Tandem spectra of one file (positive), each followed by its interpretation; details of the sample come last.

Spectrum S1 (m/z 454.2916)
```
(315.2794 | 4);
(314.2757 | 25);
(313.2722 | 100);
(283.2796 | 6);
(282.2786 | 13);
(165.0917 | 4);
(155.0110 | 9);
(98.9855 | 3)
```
Peaks explained: 313.2722 C19H37O3+, 282.2786 C18H36NO+, 155.0110 C3H8O5P+. Lipid: LPE 16:0 (C21H44NO7P, [M+H]+). Eluted at 515 s.

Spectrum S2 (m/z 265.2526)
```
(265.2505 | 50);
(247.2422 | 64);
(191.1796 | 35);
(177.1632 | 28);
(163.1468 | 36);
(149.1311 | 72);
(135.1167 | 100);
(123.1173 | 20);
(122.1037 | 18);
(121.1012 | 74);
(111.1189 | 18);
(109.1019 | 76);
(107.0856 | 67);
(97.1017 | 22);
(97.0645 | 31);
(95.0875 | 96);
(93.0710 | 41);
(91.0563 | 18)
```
Assigned ions: 135.1167 C10H15+, 121.1012 C9H13+, 109.1019 C8H13+. The ion is C18H33O+. Estimated probability 1.00. Eluted at 575 s.

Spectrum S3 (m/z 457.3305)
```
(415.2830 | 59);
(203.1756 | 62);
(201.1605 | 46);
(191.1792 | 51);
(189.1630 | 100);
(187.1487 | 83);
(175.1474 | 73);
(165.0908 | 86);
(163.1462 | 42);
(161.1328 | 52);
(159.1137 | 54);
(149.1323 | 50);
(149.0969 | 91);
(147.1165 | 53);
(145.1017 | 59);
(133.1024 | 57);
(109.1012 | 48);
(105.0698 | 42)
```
Assigned ions: 189.1630 C14H21+, 187.1487 C14H19+, 175.1474 C13H19+, 165.0908 C10H13O2+, 149.0969 C10H13O+, 145.1017 C11H13+. The ion is C29H45O4+. Estimated probability 1.00. Eluted at 500 s.

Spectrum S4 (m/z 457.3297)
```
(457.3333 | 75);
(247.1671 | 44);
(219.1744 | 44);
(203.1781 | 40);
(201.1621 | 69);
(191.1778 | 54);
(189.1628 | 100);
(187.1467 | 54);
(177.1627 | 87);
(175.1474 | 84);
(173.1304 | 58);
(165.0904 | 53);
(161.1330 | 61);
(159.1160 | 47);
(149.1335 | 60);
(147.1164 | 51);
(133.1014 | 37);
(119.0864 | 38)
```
Assigned ions: 189.1628 C14H21+, 177.1627 C13H21+, 175.1474 C13H19+. The ion is C29H45O4+. Estimated probability 0.98. Eluted at 467 s.

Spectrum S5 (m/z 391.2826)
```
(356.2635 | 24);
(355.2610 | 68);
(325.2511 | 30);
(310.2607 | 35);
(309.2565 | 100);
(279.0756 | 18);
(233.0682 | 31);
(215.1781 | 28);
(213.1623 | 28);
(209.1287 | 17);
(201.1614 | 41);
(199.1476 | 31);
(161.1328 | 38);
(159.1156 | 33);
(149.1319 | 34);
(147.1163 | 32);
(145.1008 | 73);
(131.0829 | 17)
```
Peaks explained: 355.2610 C24H35O2+, 309.2565 C23H33+, 161.1328 C12H17+, 145.1008 C11H13+. [M+H]+ of C24H38O4. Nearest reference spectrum 12-Ketolithocholic acid, C1(C(C)CCC(=O)O)CCC2C3CCC4CC(O)CCC4(C)C3CC(=O)C12C; the fit is partial, so an isomer is as likely. (Steroids and steroid derivatives). Eluted at 480 s.

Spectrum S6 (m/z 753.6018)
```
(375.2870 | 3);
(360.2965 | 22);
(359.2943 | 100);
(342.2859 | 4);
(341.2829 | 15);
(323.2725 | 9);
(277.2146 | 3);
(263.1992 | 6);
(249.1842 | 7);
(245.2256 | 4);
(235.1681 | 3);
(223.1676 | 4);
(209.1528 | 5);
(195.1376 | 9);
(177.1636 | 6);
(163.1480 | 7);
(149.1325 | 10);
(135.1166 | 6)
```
Fragments: 359.2943 C24H39O2+, 341.2829 C24H37O+, 323.2725 C24H35+, 195.1376 C12H19O2+, 163.1480 C12H19+, 149.1325 C11H17+. The ion is C48H81O6+. Likely class: Steroids and steroid derivatives. Estimated probability 1.00. Eluted at 552 s.

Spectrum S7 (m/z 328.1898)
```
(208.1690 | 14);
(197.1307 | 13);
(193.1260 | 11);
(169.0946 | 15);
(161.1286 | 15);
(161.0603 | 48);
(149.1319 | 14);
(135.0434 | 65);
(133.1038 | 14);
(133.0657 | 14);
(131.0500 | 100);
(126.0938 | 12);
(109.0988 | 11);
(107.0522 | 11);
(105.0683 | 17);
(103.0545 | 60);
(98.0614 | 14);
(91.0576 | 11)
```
The ion is C20H26NO3+. Estimated probability 0.95. Eluted at 510 s.

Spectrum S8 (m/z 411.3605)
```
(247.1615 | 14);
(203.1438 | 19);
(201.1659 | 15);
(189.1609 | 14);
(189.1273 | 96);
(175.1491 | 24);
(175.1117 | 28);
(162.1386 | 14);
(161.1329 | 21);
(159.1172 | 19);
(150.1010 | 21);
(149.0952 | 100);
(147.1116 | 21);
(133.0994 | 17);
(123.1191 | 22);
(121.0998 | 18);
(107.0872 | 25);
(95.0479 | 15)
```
Assigned ions: 203.1438 C14H19O+, 189.1273 C13H17O+, 175.1491 C13H19+, 175.1117 C12H15O+, 161.1329 C12H17+, 149.0952 C10H13O+. The ion is C29H47O+. Estimated probability 0.97. Eluted at 513 s.
Possible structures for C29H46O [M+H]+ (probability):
7% Stigmasta-7,22E,25-trien-3beta-ol, C=C(C)C(C=CC(C)C1CCC2C3=CCC4CC(O)CCC4(C)C3CCC21C)CC
6% 22-Dehydroclerosterol, C=C(C)C(C=CC(C)C1CCC2C3CC=C4CC(O)CCC4(C)C3CCC12C)CC
87% not listed

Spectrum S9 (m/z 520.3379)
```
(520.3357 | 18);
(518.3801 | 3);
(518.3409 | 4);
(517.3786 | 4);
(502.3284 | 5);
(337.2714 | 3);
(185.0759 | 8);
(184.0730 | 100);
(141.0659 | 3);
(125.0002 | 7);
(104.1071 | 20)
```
Peaks explained: 184.0730 C5H15NO4P+, 125.0002 C2H6O4P+, 104.1071 C5H14NO+. Level 3: LPC 18:2 | C26H50NO7P | [M+H]+. Eluted at 507 s.

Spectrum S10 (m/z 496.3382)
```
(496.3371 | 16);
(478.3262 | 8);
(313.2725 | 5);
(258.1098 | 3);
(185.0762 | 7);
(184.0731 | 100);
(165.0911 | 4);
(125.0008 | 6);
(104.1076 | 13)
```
Assigned ions: 184.0731 C5H15NO4P+, 104.1076 C5H14NO+. [M+H]+ of LPC 16:0, C24H50NO7P (rule-based lipid annotation). Eluted at 518 s.

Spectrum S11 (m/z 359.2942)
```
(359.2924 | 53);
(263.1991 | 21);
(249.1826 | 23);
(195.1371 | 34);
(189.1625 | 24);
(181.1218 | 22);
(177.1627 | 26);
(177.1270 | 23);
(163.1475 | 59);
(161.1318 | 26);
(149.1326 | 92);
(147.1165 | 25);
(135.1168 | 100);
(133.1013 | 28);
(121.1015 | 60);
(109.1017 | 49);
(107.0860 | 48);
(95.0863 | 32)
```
Main product ions: 163.1475 C12H19+, 149.1326 C11H17+, 135.1168 C10H15+, 121.1015 C9H13+. The ion is C24H39O2+. Likely class: Steroids and steroid derivatives. Possibly formed in the source. Estimated probability 1.00. Eluted at 551 s.

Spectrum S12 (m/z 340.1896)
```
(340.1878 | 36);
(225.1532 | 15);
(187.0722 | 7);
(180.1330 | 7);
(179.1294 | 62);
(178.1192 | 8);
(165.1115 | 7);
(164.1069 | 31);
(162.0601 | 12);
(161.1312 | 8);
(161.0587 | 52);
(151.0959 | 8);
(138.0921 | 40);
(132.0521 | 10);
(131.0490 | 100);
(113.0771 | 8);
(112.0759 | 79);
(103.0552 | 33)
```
Peaks explained: 161.0587 C10H9O2+, 131.0490 C9H7O+, 112.0759 C6H10NO+. The ion is C21H26NO3+. Likely class: Benzodioxoles. Estimated probability 0.98. Eluted at 521 s.

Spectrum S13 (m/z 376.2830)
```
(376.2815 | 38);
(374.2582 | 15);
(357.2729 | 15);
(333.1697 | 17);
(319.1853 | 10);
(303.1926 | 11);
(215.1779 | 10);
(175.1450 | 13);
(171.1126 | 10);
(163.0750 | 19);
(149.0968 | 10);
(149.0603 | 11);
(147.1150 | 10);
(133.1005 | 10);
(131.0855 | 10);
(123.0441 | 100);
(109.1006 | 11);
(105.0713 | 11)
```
Assigned ions: 215.1779 C16H23+, 163.0750 C10H11O2+, 149.0603 C9H9O2+, 131.0855 C10H11+, 123.0441 C7H7O2+, 109.1006 C8H13+. The ion is C23H38NO3+. Estimated probability 0.97. Eluted at 541 s.

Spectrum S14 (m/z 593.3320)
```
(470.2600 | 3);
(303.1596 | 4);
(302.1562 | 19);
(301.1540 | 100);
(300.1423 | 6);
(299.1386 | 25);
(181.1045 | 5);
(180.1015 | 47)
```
Fragments: 301.1540 C17H21N2O3+, 180.1015 C10H14NO2+. Ion C33H45N4O6+, likely [M+H]+ of C33H44N4O6; structure open. Likely class: Tetrapyrroles and derivatives. Estimated probability 0.98. Eluted at 510 s.
Possible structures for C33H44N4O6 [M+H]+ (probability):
45% Urobilinogen, CCC1=C(C)C(Cc2[nH]c(Cc3[nH]c(CC4NC(=O)C(C)=C4CC)c(C)c3CCC(=O)O)c(CCC(=O)O)c2C)NC1=O
55% not listed

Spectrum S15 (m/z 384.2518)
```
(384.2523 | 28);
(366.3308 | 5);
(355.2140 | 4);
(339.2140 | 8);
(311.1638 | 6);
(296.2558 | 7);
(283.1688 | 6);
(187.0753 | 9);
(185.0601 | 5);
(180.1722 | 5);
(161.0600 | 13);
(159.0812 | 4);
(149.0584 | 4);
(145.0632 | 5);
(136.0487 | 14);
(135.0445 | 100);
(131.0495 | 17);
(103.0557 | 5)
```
Peaks explained: 187.0753 C12H11O2+, 161.0600 C10H9O2+, 135.0445 C8H7O2+, 131.0495 C9H7O+. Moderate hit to guineensine, CC(C)CNC(=O)C=CC=CCCCCCCC=Cc1ccc2c(c1)OCO2; C24H33NO3 as [M+H]+. The formula is firmer than the structure. Branching and double-bond position are not determined by this spectrum. (Organoheterocyclic compounds / Benzodioxoles). Eluted at 609 s.

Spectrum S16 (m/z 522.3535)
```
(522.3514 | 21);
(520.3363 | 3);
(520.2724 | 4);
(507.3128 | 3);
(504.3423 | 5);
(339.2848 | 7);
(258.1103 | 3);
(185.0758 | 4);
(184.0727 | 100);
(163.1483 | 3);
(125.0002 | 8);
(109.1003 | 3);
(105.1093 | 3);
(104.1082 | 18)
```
Peaks explained: 184.0727 C5H15NO4P+, 125.0002 C2H6O4P+. lysophosphatidylcholine; LPC 18:1; C26H52NO7P; [M+H]+. The chain is known only by its carbons and double bonds. Eluted at 534 s.

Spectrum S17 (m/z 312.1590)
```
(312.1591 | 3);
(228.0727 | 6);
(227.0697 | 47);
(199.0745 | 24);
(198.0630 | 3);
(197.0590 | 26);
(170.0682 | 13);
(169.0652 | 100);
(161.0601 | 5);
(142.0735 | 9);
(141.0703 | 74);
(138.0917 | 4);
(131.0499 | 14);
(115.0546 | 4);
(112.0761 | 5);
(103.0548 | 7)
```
Assigned ions: 169.0652 C12H9O+, 141.0703 C11H9+. The ion is C19H22NO3+. Likely class: Benzodioxoles. Estimated probability 1.00. Eluted at 476 s.

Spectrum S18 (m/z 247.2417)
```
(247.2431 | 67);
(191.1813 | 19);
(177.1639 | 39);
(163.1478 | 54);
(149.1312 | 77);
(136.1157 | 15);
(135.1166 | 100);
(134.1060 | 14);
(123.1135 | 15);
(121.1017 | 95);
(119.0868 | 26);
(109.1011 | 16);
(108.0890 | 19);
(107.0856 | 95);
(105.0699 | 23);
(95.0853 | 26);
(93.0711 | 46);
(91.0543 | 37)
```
Fragments: 163.1478 C12H19+, 135.1166 C10H15+, 121.1017 C9H13+, 107.0856 C8H11+. The ion is C18H31+. Estimated probability 1.00. Eluted at 576 s.

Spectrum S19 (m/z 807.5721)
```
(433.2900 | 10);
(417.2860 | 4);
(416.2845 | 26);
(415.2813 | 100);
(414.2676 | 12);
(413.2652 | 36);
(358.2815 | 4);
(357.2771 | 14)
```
The ion is C48H80NaO8+. Likely class: Steroids and steroid derivatives. Estimated probability 1.00. Eluted at 475 s.

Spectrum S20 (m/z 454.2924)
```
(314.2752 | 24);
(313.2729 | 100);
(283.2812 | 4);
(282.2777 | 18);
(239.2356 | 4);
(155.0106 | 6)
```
Fragment formulas: 313.2729 C19H37O3+, 282.2777 C18H36NO+, 155.0106 C3H8O5P+. Level 3: LPE 16:0 | C21H44NO7P | [M+H]+. Eluted at 516 s.

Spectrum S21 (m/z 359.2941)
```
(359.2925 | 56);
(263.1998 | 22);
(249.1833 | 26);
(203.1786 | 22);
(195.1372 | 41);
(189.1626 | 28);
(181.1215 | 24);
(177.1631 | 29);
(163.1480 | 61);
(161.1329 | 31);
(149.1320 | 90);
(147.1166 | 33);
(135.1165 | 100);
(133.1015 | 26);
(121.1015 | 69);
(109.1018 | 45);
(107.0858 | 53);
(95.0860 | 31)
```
Main product ions: 163.1480 C12H19+, 149.1320 C11H17+, 135.1165 C10H15+, 121.1015 C9H13+. The ion is C24H39O2+. Likely class: Steroids and steroid derivatives. Estimated probability 1.00. Eluted at 553 s.

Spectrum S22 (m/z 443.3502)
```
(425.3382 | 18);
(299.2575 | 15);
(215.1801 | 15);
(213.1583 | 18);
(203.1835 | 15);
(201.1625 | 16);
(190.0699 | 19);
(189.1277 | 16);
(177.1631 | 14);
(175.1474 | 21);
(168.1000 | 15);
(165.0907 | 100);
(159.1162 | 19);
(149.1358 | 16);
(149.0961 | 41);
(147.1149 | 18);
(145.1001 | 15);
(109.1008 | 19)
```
Fragment formulas: 175.1474 C13H19+, 165.0907 C10H13O2+, 149.0961 C10H13O+. The ion is C29H47O3+. Estimated probability 0.98. Eluted at 515 s.

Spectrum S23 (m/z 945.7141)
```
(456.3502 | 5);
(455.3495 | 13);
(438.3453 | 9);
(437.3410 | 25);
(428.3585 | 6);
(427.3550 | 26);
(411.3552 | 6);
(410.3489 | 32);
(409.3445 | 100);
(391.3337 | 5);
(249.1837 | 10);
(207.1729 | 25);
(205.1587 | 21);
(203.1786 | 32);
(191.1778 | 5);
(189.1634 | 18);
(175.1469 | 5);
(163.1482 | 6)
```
The ion is C60H97O8+. Likely class: Prenol lipids. Estimated probability 0.97. Eluted at 531 s.
Possible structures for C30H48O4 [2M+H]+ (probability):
30% Maslinic acid, CC1(C)CCC2(C(=O)O)CCC3(C)C(=CCC4C5(C)CC(O)C(O)C(C)(C)C5CCC43C)C2C1
24% Corosolic acid, CC1CCC2(C(=O)O)CCC3(C)C(=CCC4C5(C)CC(O)C(O)C(C)(C)C5CCC43C)C2C1C
46% not listed

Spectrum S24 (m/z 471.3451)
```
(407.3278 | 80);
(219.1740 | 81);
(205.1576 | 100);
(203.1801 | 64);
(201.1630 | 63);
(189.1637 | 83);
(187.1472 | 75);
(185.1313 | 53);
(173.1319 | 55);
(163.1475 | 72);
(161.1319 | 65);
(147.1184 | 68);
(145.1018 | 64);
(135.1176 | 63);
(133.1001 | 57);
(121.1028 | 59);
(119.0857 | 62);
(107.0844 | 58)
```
Fragments: 219.1740 C15H23O+, 205.1576 C14H21O+, 189.1637 C14H21+. [M+H]+ of C30H46O4; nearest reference C=C(C)C1CCC2(C(=O)O)CCC3(C)C(CCC4C5(C)CCC(=O)C(C)(C)C5C(O)CC43C)C12, or a close isomer. Belongs to Prenol lipids. Eluted at 524 s.

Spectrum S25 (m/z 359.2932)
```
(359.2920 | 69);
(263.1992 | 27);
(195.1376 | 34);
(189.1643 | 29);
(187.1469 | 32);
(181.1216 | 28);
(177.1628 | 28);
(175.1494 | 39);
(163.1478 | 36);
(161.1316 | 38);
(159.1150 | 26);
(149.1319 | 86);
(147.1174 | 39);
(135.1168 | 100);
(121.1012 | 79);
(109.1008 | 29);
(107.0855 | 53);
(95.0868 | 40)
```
Fragment formulas: 149.1319 C11H17+, 135.1168 C10H15+. The ion is C24H39O2+. Likely class: Steroids and steroid derivatives. Estimated probability 1.00. Eluted at 534 s.

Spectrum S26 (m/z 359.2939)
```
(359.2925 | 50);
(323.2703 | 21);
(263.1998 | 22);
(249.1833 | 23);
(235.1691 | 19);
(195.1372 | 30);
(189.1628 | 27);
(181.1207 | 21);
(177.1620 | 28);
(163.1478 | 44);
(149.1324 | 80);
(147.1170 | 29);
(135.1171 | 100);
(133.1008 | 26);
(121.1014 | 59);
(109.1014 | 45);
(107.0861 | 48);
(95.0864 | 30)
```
Peaks explained: 149.1324 C11H17+, 135.1171 C10H15+. The ion is C24H39O2+. Likely class: Steroids and steroid derivatives. Estimated probability 1.00. Eluted at 537 s.

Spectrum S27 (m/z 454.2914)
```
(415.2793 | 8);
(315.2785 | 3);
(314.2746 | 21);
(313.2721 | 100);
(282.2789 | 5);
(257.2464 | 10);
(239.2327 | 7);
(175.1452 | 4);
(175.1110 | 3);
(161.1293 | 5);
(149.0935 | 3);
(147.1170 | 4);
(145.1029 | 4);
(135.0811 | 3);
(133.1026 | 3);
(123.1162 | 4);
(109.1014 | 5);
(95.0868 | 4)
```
Assigned ions: 415.2793 C19H44O7P+, 313.2721 C19H37O3+, 282.2789 C18H36NO+, 257.2464 C16H33O2+, 109.1014 C8H13+. LPE 16:0, C21H44NO7P, [M+H]+; lysophosphatidylethanolamine by its class-specific fragments. Eluted at 507 s.

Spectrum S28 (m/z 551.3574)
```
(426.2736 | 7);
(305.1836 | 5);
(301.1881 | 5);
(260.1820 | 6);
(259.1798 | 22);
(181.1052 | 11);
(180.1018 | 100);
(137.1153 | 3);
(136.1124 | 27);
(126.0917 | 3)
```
Unassigned. Eluted at 483 s.

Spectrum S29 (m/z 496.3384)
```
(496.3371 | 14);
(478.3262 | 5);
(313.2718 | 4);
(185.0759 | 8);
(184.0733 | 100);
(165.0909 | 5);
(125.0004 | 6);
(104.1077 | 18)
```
Assigned ions: 184.0733 C5H15NO4P+, 125.0004 C2H6O4P+, 104.1077 C5H14NO+. Fragments are those of a lysophosphatidylcholine. Mass fits LPC 16:0, C24H50NO7P, as [M+H]+. Eluted at 519 s.

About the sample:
Species: Homo sapiens
Mass spectrometer: maXis
Preparation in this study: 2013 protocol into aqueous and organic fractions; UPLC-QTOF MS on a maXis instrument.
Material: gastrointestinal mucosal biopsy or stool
Method: aqueous extract, maXis
Title: Human dataset
Accession: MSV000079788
